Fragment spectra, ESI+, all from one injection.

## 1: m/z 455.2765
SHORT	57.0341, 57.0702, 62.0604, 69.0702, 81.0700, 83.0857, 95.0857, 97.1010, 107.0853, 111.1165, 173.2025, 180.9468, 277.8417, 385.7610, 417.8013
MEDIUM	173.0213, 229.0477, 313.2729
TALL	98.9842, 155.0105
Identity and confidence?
Ion C21H44O8P+, likely [M+H]+ of C21H43O8P; structure open. Eluted at 6.3 min.

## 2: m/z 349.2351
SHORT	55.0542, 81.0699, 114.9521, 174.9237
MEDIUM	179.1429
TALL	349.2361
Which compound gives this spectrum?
Composition C19H34NaO4+; not identified further. This ion alone may not settle the call. Eluted at 6.9 min.

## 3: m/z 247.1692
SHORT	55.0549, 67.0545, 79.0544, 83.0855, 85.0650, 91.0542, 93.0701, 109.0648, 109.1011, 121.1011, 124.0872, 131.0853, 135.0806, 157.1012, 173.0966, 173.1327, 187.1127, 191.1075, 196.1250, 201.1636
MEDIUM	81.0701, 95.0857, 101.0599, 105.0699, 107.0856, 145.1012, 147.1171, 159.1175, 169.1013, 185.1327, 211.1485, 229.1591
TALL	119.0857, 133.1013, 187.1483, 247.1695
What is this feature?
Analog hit: 7-methylidene-10-oxo-4-propan-2-ylundec-5-enoic acid | C=C(C=CC(CCC(=O)O)C(C)C)CCC(C)=O | [M+H-H2O]+ | delta +12.0000 | +C. That gives C16H23O2+. The link is tentative. Eluted at 5.7 min.

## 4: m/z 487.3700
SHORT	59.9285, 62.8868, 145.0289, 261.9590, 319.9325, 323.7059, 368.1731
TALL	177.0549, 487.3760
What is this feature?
No annotation. Eluted at 6.1 min.

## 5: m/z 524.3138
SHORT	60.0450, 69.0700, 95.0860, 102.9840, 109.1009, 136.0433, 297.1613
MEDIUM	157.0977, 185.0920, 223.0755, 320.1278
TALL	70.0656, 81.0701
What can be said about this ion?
Ion C27H46N3O5S+, likely [M+H]+ of C27H45N3O5S; structure open. Eluted at 5.5 min.

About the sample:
Organism or sample type: Mus musculus
Mass spectrometer: Q Exactive
Study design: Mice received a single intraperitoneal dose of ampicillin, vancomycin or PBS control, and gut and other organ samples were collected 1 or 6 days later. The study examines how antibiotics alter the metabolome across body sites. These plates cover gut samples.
Extract: methanol-water (1:1)
Method: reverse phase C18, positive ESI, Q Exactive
Data set: ABX 3D Mouse Plates 1-16
Repository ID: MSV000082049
